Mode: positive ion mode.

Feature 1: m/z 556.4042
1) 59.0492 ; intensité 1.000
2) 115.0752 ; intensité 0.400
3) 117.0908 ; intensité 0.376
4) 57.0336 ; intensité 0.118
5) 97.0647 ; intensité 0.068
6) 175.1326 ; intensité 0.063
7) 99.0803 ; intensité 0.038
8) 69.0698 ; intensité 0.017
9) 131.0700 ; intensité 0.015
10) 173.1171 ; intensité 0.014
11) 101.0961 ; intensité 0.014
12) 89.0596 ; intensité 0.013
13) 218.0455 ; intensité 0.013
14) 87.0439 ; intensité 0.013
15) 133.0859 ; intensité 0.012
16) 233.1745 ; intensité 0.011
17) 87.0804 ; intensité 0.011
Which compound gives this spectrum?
Ion C27H58NO10+, likely [M+NH4]+ of C27H54O10; structure open. (p = 0.95). Eluted at 1067 s.
Chance of each structure for C27H54O10 [M+NH4]+: 0.11 CC(O)COC(C)COC(C)COC(C)COC(C)COC(C)COC(C)COC(C)COCC1CO1 (in silico); 0.03 CC(CO)OCC(C)OCC(C)OCC(C)OCC(C)OCC(C)OCC(C)OCC(C)OCC1CO1 (in silico); 0.86 not listed

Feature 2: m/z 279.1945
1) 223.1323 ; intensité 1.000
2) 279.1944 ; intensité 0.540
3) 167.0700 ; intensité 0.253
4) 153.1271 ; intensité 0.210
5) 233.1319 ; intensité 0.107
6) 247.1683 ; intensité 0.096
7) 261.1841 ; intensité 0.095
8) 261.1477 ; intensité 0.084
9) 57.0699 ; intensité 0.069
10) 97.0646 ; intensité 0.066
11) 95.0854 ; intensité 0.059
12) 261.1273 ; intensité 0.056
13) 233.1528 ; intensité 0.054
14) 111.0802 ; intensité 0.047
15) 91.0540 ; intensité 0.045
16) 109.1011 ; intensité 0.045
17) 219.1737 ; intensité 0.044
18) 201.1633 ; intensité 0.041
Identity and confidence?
Ion formula probably C17H27O3+. (p = 0.77). Eluted at 1060 s.

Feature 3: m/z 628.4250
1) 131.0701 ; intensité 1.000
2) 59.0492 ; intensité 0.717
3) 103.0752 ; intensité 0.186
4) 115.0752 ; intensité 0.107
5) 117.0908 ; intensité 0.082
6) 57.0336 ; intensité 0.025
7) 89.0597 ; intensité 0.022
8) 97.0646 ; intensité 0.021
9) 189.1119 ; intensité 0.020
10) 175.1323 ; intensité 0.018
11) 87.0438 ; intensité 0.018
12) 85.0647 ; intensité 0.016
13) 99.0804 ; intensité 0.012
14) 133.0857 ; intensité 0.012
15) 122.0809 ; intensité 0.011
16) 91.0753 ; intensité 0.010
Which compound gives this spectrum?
Ion C30H62NO12+, likely [M+NH4]+ of C30H58O12; structure open. (p = 0.98). Eluted at 1090 s.

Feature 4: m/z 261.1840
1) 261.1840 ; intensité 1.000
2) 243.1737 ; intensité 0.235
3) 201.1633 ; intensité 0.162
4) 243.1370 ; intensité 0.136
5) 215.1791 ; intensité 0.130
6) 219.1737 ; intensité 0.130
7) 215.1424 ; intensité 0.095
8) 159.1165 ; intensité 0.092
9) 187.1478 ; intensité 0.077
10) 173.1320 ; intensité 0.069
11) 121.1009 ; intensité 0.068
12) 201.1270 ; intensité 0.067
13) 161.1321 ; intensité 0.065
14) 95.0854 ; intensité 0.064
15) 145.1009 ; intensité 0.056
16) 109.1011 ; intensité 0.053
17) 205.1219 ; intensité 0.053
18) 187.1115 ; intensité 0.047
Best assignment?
Ion formula C17H25O2+; adduct and structure open. (p = 0.99). Eluted at 1099 s.

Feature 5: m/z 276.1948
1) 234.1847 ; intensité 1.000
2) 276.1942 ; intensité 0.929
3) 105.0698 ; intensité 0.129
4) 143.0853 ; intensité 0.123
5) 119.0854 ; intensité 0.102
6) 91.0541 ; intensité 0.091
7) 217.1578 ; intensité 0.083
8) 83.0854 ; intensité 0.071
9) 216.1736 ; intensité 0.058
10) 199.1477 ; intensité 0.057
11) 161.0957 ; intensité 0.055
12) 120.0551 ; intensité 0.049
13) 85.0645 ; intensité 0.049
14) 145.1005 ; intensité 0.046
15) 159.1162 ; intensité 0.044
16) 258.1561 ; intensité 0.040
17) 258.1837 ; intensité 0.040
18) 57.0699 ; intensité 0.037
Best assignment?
Ion formula C17H26NO2+; adduct and structure open. (p = 0.99). Eluted at 1080 s.

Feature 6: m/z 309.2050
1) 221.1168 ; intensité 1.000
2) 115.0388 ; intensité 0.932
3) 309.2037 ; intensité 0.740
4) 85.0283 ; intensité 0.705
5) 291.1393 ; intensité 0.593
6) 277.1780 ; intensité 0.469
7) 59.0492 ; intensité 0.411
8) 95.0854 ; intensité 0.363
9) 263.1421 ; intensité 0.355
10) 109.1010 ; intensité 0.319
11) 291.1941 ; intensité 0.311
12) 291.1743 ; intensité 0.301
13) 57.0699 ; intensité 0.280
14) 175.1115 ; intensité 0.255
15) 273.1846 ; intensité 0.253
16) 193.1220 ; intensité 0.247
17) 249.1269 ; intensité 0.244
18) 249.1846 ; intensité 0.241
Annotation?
Ion formula C18H29O4+; adduct and structure open. (p = 0.99). Eluted at 1085 s.

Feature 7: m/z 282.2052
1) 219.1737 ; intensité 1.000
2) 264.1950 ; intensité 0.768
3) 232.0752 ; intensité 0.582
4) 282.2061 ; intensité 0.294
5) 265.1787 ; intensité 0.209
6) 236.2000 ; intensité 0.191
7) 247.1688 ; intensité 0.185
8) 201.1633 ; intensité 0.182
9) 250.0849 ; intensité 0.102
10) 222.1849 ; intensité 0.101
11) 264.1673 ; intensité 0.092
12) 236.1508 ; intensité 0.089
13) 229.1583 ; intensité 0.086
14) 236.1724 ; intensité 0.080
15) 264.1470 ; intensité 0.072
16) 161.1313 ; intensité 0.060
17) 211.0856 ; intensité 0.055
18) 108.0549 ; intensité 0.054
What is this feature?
Ion formula C16H28NO3+; adduct and structure open. (p = 0.98). Eluted at 1077 s.

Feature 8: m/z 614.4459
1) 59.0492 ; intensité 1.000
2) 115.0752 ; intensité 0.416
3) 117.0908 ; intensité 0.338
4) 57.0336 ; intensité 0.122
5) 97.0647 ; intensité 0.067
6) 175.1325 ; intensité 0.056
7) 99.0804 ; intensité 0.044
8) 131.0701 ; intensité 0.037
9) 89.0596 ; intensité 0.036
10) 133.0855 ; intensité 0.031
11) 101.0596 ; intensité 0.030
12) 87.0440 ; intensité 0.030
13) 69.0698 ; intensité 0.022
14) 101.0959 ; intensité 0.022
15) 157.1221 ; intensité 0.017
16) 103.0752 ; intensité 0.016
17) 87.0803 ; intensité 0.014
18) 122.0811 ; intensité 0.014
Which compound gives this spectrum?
Ion C30H64NO11+, likely [M+NH4]+ of C30H60O11; structure open. Likely class: Organooxygen compounds. (p = 0.95). Eluted at 1096 s.
Chance of each structure for C30H60O11 [M+NH4]+: 0.16 CC(O)COC(C)COC(C)COC(C)COC(C)COC(C)COC(C)COC(C)COC(C)COCC1CO1 (in silico); 0.06 CC(CO)OCC(C)OCC(C)OCC(C)OCC(C)OCC(C)OCC(C)OCC(C)OCC(C)OCC1CO1 (in silico); 0.78 not listed

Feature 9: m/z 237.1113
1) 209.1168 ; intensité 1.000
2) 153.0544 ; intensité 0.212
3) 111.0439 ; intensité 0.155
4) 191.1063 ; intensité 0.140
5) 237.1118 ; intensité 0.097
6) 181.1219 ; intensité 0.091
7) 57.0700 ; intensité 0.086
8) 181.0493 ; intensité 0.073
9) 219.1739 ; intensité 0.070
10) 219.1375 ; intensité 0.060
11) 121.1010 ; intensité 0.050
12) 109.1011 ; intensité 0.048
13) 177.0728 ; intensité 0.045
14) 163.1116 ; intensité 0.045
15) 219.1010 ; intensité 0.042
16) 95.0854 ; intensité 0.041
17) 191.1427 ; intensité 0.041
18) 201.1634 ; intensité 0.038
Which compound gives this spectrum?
Ion formula C13H17O4+; adduct and structure open. (p = 0.99). Eluted at 1060 s.
Chance of each structure for C13H16O4 [M+H]+: 0.11 CC1(C)CC(=O)C2=C(C1)OC1OC(=O)CC21C; 0.06 CC1(C)CC(=O)C2=C(C1)OC1(CCC(=O)O1)C2; 0.83 not listed

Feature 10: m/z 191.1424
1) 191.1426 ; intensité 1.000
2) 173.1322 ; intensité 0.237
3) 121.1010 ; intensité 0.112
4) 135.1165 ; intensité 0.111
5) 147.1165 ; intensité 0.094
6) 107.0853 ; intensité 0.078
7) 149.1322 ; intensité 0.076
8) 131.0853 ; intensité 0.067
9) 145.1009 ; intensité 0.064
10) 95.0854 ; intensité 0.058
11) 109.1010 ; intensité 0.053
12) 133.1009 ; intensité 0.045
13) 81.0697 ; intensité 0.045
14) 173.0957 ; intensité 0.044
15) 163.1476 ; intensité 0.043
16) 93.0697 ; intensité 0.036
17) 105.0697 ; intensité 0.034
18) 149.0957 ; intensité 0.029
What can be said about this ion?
Level 3: related to the [M+H]+ ion of b-Caryophyllene oxide, C=C1CCC2OC2(C)CCC2C1CC2(C)C, with -C2H6 (-30.0470 Da). Formula C13H18O, [M+H]+. Treat the relationship as a lead only. Eluted at 1088 s.

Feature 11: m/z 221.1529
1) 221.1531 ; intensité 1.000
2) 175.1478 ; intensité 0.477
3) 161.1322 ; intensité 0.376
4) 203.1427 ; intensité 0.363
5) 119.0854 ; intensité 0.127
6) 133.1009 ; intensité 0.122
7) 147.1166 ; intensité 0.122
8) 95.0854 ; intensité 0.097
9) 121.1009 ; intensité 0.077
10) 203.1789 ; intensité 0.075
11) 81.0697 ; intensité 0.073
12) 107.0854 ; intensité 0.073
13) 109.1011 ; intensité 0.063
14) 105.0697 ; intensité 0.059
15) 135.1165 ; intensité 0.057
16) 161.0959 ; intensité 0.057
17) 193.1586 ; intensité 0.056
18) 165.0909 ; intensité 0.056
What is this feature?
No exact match. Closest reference: 5-hydroxyculmorin, CC1(C)C(O)CCC2(C)C3C(O)CC2(C)C(O)C31 ([M+H-2H2O]+ 219.1743), shifted by +1.9793 (+O -CH2). That gives C14H21O2+. The formula is firmer than the structure. Eluted at 1058 s.

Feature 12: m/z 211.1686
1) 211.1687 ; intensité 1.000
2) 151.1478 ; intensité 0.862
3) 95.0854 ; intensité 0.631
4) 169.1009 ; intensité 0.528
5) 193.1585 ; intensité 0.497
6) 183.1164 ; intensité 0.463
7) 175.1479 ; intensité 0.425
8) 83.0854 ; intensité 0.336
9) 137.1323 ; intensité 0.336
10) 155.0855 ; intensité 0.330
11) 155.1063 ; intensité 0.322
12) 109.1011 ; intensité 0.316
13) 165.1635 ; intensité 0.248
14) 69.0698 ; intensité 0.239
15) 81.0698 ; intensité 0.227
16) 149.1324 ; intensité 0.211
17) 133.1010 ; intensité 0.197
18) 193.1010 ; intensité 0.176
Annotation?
Ion C13H23O2+, likely [M+H]+ of C13H22O2; structure open. (p = 0.91). Eluted at 1071 s.

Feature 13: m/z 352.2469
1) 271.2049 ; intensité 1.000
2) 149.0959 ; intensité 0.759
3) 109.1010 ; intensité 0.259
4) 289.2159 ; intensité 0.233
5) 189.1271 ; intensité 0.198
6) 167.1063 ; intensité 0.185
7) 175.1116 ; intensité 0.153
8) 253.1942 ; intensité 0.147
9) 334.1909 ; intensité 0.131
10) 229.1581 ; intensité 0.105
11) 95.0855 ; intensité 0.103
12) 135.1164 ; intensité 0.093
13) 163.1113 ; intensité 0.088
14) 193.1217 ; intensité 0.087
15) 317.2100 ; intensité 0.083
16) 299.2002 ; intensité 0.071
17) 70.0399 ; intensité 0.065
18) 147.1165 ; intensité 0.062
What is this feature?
Ion C20H34NO4+, likely [M+NH4]+ of C20H30O4; structure open. Likely class: Prenol lipids. (p = 0.95). Eluted at 1100 s.

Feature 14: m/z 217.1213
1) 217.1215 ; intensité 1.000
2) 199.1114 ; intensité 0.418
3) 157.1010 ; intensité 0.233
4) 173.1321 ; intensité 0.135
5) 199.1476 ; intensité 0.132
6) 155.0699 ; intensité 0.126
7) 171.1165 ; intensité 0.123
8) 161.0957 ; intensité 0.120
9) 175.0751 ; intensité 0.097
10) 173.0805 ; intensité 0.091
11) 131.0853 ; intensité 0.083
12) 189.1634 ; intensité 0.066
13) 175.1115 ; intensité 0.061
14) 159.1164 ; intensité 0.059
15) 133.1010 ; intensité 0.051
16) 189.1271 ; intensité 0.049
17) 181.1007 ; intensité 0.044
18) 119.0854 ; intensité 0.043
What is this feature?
Ion formula C14H17O2+; adduct and structure open. (p = 0.99). Eluted at 1084 s.

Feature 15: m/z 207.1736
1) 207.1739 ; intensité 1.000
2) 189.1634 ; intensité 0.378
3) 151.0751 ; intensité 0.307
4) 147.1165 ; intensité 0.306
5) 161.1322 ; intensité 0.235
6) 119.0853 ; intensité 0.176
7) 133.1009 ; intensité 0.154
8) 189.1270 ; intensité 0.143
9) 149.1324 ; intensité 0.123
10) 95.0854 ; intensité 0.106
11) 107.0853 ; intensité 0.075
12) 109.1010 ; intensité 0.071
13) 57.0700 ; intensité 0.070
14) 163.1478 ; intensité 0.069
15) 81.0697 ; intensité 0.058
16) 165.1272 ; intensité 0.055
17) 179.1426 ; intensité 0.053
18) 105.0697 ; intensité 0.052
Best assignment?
Ion formula C14H23O+; adduct and structure open. (p = 1.00). Eluted at 1061 s.

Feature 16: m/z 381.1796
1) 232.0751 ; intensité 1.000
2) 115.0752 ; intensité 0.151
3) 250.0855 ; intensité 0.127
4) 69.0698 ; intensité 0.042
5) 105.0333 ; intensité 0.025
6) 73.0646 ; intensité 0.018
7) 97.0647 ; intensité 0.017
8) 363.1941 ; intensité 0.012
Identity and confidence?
Ion C22H25N2O4+, likely [M+NH4]+ of C22H21NO4; structure open. Likely class: Benzene and substituted derivatives. (p = 0.99). Eluted at 1073 s.
Chance of each structure for C22H21NO4 [M+NH4]+: 0.35 CCC(COC(=O)C(C#N)=C(c1ccccc1)c1ccccc1)CC(=O)O; 0.13 N#CC(C(=O)OCCCCCC(=O)O)=C(c1ccccc1)c1ccccc1 (in silico); 0.52 not listed

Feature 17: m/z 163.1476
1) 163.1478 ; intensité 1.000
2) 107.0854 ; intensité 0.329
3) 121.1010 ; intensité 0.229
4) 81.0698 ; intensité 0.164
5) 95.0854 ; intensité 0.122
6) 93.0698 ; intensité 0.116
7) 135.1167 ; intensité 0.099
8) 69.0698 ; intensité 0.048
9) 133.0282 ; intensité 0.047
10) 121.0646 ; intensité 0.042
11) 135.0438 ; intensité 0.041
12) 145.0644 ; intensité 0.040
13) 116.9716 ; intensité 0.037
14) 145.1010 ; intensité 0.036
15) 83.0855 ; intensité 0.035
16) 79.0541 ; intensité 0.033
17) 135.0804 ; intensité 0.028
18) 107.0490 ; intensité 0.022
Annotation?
Ion formula C12H19+; adduct and structure open. (p = 1.00). Eluted at 1080 s.

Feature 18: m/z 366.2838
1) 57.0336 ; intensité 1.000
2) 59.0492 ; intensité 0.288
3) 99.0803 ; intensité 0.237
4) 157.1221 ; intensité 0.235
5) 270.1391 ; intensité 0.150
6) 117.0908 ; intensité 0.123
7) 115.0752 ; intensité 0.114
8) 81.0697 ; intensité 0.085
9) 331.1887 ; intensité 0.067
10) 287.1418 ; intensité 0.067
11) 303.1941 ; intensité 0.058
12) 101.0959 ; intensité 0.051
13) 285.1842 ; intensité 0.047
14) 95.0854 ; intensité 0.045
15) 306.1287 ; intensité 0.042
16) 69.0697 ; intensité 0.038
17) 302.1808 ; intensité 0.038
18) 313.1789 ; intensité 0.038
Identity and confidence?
Ion C18H40NO6+, likely [M+NH4]+ of C18H36O6; structure open. (p = 0.94). Eluted at 1055 s.
Chance of each structure for C18H36O6 [M+NH4]+: 0.38 C=CCOCC(C)OCC(C)OCC(C)OCC(C)OCC(C)O; 0.17 C=CCOC(C)COC(C)COC(C)COC(C)COC(C)CO; 0.16 CC1COC(C)COC(C)COC(C)COC(C)COC(C)CO1; 0.29 not listed

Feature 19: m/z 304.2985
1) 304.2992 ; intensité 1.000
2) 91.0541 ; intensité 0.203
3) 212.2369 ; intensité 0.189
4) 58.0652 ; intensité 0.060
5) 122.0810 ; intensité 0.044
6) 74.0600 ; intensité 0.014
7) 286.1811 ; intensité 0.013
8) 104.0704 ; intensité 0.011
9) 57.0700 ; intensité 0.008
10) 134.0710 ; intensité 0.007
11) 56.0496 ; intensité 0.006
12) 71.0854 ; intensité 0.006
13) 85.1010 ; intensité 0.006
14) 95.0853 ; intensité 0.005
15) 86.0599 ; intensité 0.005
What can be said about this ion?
Benzododecinium, CCCCCCCCCCCC[N+](C)(C)Cc1ccccc1 or a close isomer (C21H38N, [M]+). (p = 0.94). Eluted at 1082 s.
Chance of each structure for C21H38N [M]+: 0.94 Benzododecinium, CCCCCCCCCCCC[N+](C)(C)Cc1ccccc1; 0.06 not listed

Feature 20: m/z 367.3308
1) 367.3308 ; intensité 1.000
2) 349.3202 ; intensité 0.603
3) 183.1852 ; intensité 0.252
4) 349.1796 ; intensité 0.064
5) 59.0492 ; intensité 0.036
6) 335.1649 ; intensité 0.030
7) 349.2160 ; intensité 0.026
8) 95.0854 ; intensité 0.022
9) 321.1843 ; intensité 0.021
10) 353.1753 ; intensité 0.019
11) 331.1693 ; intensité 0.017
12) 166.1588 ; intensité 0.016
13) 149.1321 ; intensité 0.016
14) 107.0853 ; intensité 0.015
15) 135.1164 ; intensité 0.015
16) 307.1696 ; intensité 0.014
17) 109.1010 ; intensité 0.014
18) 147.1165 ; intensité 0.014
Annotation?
Ion C22H43N2O2+, likely [M+H]+ of C22H42N2O2; structure open. (p = 0.80). Eluted at 1081 s.

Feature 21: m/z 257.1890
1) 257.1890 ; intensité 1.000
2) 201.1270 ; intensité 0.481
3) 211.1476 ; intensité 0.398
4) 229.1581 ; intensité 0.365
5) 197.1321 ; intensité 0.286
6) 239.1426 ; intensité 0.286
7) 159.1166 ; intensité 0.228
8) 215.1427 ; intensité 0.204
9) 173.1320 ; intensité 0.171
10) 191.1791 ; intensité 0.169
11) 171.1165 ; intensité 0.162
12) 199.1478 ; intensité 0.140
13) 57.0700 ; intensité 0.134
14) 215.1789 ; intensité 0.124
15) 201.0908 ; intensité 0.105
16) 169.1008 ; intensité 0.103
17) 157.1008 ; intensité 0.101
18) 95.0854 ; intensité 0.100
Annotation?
Ion formula C18H25O+; adduct and structure open. (p = 1.00). Eluted at 1095 s.

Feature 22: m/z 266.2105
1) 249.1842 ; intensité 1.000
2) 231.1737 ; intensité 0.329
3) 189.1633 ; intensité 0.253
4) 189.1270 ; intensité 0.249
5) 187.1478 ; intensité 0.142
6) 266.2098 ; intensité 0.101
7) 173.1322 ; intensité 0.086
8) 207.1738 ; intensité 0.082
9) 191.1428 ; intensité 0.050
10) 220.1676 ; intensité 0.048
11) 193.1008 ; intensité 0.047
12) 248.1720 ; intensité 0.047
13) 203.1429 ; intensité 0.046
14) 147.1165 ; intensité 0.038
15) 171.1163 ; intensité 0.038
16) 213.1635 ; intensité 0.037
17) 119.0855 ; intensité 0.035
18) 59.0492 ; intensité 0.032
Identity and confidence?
Ion formula C16H28NO2+; adduct and structure open. (p = 0.97). Eluted at 1055 s.

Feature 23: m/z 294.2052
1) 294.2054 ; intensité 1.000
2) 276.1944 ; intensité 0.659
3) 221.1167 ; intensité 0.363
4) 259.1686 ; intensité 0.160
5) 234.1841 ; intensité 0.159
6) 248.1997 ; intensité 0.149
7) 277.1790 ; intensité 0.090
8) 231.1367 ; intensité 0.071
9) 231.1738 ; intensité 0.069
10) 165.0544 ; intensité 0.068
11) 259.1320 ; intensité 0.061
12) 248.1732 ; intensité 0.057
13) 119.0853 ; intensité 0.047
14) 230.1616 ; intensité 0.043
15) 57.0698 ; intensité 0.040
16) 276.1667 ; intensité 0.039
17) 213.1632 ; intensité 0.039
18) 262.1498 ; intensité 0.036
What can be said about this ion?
Ion formula C17H28NO3+; adduct and structure open. (p = 1.00). Eluted at 1081 s.

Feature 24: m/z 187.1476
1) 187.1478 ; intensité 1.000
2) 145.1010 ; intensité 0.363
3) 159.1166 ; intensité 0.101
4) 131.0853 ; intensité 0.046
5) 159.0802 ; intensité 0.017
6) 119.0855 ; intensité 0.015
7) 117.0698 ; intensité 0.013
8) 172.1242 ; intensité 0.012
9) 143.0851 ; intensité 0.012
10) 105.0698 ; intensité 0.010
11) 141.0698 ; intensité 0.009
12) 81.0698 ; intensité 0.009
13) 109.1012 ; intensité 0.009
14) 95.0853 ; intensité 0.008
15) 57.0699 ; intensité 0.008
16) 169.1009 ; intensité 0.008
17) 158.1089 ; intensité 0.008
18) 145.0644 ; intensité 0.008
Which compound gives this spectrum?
Ion formula C14H19+; adduct and structure open. (p = 1.00). Eluted at 1056 s.

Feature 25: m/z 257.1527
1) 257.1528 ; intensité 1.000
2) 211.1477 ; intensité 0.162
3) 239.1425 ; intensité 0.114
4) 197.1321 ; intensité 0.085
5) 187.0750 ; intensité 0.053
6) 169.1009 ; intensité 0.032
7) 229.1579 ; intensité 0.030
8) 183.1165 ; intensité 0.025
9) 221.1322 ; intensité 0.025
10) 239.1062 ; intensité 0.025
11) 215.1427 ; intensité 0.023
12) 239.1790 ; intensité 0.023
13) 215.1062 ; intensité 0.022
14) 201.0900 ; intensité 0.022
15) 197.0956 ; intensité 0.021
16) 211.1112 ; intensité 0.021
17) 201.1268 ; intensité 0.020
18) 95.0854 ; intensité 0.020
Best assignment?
Ion formula C17H21O2+; adduct and structure open. (p = 0.99). Eluted at 1057 s.

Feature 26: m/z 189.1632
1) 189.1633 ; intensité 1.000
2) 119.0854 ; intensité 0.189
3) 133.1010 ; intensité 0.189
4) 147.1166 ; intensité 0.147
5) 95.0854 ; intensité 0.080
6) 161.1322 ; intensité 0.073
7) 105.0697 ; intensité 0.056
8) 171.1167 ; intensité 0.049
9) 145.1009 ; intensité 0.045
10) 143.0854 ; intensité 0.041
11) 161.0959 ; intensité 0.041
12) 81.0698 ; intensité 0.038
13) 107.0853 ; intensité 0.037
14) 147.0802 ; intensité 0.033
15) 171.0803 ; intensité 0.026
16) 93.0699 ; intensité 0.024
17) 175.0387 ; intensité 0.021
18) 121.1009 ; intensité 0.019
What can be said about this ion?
Ion formula C14H21+; adduct and structure open. (p = 1.00). Eluted at 1068 s.

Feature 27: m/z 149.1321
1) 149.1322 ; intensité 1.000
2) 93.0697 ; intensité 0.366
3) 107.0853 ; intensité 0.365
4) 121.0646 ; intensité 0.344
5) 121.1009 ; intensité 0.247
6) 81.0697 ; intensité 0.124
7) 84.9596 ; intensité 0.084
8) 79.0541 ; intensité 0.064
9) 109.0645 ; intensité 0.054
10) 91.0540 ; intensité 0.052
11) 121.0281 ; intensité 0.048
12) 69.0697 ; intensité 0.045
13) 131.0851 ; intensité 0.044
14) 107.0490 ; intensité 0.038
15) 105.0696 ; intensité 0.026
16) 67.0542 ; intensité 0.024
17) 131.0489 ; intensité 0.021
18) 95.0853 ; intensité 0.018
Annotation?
Ion formula C11H17+; adduct and structure open. (p = 1.00). Eluted at 1055 s.

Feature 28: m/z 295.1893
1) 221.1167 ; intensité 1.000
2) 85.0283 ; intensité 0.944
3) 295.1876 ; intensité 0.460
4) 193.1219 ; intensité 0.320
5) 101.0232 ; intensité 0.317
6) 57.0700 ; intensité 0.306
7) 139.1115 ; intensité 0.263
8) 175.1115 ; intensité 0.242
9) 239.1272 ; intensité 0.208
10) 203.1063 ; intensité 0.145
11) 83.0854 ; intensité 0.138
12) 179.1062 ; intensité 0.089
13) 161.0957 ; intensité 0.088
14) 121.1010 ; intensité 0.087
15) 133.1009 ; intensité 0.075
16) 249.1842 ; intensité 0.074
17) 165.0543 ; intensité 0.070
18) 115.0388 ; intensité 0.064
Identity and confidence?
Ion C17H27O4+, likely [M+H]+ of C17H26O4; structure open. (p = 0.87). Eluted at 1069 s.

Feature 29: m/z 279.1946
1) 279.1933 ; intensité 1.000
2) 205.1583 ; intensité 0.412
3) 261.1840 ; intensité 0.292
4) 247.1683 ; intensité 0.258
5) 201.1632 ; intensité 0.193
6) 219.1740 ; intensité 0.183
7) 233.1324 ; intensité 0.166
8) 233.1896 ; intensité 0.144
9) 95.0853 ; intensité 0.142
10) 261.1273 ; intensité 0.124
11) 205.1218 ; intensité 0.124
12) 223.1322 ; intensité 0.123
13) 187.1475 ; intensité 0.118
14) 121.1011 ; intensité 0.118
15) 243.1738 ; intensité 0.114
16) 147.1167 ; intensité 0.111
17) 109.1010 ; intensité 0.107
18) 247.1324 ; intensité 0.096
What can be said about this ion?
Ion formula C17H27O3+; adduct and structure open. (p = 1.00). Eluted at 1081 s.

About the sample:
MS platform: Q Exactive HF
Method: LC-HRMS Q Exactive HF, positive mode
Material: river surface water
Extract: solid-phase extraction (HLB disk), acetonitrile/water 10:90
Setting: river, Luxembourg monitoring
Dataset: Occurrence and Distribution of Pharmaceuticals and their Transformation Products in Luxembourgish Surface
